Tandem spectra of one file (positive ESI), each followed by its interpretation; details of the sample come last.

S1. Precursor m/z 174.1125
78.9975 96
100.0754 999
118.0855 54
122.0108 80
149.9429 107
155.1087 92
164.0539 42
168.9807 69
Ion C8H16NO3+, likely [M+H]+ of C8H15NO3; structure open. Estimated probability 0.95. tR 55 s.
Peaks: m/z 118.0855 C5H12NO2+ (C3H4O lost) | m/z 100.0754 C5H10NO+ (C3H6O2 lost)
Candidates for C8H15NO3 [M+H]+, with the chance of each: methyl 3-morpholin-4-ylpropanoate, COC(=O)CCN1CCOCC1 (0.12) | none of these (0.88)

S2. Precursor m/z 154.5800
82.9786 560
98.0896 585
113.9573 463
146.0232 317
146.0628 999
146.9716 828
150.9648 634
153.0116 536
No confident match or formula. tR 88 s.

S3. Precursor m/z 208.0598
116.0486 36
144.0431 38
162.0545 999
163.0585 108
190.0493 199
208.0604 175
Ion C10H10NO4+, likely [M+H]+ of C10H9NO4; structure open. Estimated probability 0.98. tR 90 s.
Peaks: m/z 208.0604 C10H10NO4+ precursor | m/z 190.0493 C10H8NO3+ (H2O lost) | m/z 162.0545 C9H8NO2+ (CH2O2 lost)
Candidates for C10H9NO4 [M+H]+, with the chance of each: 2-(6-hydroxy-2-oxo-1,3-dihydroindol-3-yl)acetic acid, O=C(O)CC1C(=O)Nc2cc(O)ccc21 (0.08) | 2-(7-hydroxy-2-oxo-1,3-dihydroindol-3-yl)acetic acid, O=C(O)CC1C(=O)Nc2c(O)cccc21 (0.07) | 2-(5-hydroxy-2-oxo-1,3-dihydroindol-3-yl)acetic acid, O=C(O)CC1C(=O)Nc2ccc(O)cc21 (in silico) (0.05) | none of these (0.80)

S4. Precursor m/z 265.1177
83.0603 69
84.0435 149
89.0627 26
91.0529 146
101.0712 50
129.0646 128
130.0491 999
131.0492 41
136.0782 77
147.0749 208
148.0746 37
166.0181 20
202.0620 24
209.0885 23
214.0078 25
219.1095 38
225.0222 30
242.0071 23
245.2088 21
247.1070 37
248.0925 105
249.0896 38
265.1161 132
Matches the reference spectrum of Phenylacetylglutamine. Formula C13H16N2O4, ion [M+H]+, structure c1ccccc1CC(=O)NC(CCC(N)=O)C(=O)O. tR 102 s.
Peaks: m/z 265.1161 C13H17N2O4+ precursor | m/z 248.0925 C13H14NO4+ (NH3 lost) | m/z 247.1070 C13H15N2O3+ (H2O lost) | m/z 147.0749 C5H11N2O3+ from *NC(CCC(N)=O)C(=O)O | m/z 131.0492 C9H7O+ | m/z 130.0491 C5H8NO3+ from *C(CCC(N)=O)C(=O)O | m/z 129.0646 C5H9N2O2+ | m/z 101.0712 C4H9N2O+ | m/z 91.0529 C7H7+ benzyl/tropylium | m/z 84.0435 C4H6NO+ | m/z 83.0603 C4H7N2+

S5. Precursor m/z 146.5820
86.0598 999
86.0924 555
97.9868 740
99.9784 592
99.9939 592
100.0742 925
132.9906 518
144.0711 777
Unknown. tR 107 s.

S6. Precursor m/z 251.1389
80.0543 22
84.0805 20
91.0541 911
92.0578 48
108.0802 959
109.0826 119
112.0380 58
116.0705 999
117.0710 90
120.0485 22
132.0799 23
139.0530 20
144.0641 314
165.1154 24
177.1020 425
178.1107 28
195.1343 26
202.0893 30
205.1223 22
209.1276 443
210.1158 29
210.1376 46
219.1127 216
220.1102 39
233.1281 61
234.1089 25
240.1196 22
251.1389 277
Tentative: Lacosamide (C13H18N2O3, [M+H]+), c1(CNC(=O)C(COC)NC(C)=O)ccccc1, or a close isomer. tR 151 s.
Peaks: m/z 251.1389 C13H19N2O3+ precursor | m/z 219.1127 C12H15N2O2+ (CH4O lost) | m/z 209.1276 C11H17N2O2+ (C2H2O lost) | m/z 177.1020 C10H13N2O+ (C3H6O2 lost) | m/z 144.0641 C6H10NO3+ | m/z 116.0705 C5H10NO2+ | m/z 112.0380 C5H6NO2+ | m/z 108.0802 C7H10N+ | m/z 91.0541 C7H7+

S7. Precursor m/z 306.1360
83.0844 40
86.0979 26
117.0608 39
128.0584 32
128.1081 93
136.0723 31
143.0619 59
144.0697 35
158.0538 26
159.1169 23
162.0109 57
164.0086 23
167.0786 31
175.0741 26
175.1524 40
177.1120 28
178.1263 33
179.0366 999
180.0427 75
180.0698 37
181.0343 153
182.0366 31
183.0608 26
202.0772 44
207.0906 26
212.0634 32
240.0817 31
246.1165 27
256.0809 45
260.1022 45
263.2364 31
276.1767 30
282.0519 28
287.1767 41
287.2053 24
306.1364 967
Ion C16H21ClN3O+, likely [M+H]+ of C16H20ClN3O; structure open. Estimated probability 0.93. tR 153 s.
Peaks: m/z 306.1364 C16H21ClN3O+ precursor | m/z 179.0366 C9H8ClN2+ | m/z 162.0109 C9H5ClN+ | m/z 143.0619 C8H12Cl+
Candidates for C16H20ClN3O [M+H]+, with the chance of each: CC(=O)NCCCC(C)Nc1ccnc2cc(Cl)ccc12 (0.19) | none of these (0.81)

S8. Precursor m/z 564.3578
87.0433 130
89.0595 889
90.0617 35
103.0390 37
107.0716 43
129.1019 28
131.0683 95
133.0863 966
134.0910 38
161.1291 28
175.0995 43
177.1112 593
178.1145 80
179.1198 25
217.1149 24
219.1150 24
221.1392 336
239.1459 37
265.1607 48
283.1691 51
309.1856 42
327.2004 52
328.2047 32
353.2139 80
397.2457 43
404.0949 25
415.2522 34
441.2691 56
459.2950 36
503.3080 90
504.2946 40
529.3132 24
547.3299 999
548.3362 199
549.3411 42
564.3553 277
Ion formula C24H54NO13+; adduct and structure open. Estimated probability 1.00. tR 154 s.
Peaks: m/z 564.3553 C24H54NO13+ precursor | m/z 547.3299 C24H51O13+ (NH3 lost) | m/z 327.2004 C14H31O8+ | m/z 309.1856 C21H25O2+ | m/z 283.1691 C19H23O2+ | m/z 221.1392 C13H19NO2+• | m/z 177.1112 C8H17O4+ | m/z 133.0863 C6H13O3+ | m/z 89.0595 C4H9O2+ | m/z 87.0433 C4H7O2+

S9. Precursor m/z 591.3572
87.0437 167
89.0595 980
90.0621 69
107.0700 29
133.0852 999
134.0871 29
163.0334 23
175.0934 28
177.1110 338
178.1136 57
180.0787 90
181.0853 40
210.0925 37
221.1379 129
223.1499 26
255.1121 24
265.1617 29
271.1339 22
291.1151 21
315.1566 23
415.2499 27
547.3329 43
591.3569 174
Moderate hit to HO-PEG13-OH, OCCOCCOCCOCCOCCOCCOCCOCCOCCOCCOCCOCCOCCO; C26H54O14 as [M+H]+. The formula is firmer than the structure. tR 156 s.
Peaks: m/z 591.3569 C26H55O14+ precursor | m/z 315.1566 C19H23O4+ | m/z 221.1379 C10H21O5+ | m/z 177.1110 C8H17O4+ | m/z 133.0852 C6H13O3+ | m/z 89.0595 C4H9O2+ | m/z 87.0437 C4H7O2+

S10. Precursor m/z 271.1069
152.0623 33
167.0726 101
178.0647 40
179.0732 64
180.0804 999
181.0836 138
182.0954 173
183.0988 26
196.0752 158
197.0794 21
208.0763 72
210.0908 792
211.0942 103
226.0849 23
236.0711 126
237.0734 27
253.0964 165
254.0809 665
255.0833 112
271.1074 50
C15H14N2O3, seen as [M+H]+. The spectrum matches 10,11-Dihydro-10,11-dihydroxycarbamazepine, NC(=O)N1c2ccccc2C(O)C(O)c2ccccc21 (MSI level 2). tR 157 s.
Peaks: m/z 271.1074 C15H15N2O3+ precursor | m/z 254.0809 C15H12NO3+ (NH3 lost) | m/z 253.0964 C15H13N2O2+ (H2O lost) | m/z 236.0711 C15H10NO2+ (H2O + NH3 lost) | m/z 210.0908 C14H12NO+ (CH3NO2 lost) | m/z 208.0763 C14H10NO+ (CH5NO2 lost) | m/z 182.0954 C13H12N+ (C2H3NO3 lost) | m/z 180.0804 C13H10N+ (C2H5NO3 lost) | m/z 167.0726 C12H9N+•

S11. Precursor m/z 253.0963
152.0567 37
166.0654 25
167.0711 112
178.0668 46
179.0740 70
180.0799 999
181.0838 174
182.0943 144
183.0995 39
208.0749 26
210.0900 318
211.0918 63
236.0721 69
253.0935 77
Ion formula C15H13N2O2+; adduct and structure open. This ion alone may not settle the call. Estimated probability 0.96. Co-elutes with S10, which gives this ion as a fragment: possibly formed in the source. tR 158 s.
Peaks: m/z 253.0935 C15H13N2O2+ precursor | m/z 210.0900 C14H12NO+ (HNCO lost) | m/z 180.0799 C13H10N+ (C2H3NO2 lost)

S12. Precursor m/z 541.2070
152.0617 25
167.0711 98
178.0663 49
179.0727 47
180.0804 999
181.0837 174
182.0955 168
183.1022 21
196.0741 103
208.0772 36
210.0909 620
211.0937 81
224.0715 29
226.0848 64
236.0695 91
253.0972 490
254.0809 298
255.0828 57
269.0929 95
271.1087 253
Ion formula C30H29N4O6+; adduct and structure open. This ion alone may not settle the call. Estimated probability 0.94. tR 158 s.
Peaks: m/z 271.1087 C18H13N3+• | m/z 269.0929 C15H13N2O3+ | m/z 254.0809 C15H12NO3+ | m/z 253.0972 C15H13N2O2+ | m/z 236.0695 C15H10NO2+ | m/z 226.0848 C14H12NO2+ | m/z 210.0909 C14H12NO+ | m/z 196.0741 C13H10NO+ | m/z 182.0955 C13H12N+ | m/z 180.0804 C13H10N+

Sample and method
MS platform: maXis
Run details: run type: blank; method: reverse phase C18, ESI positive, maXis II
Project: twin study
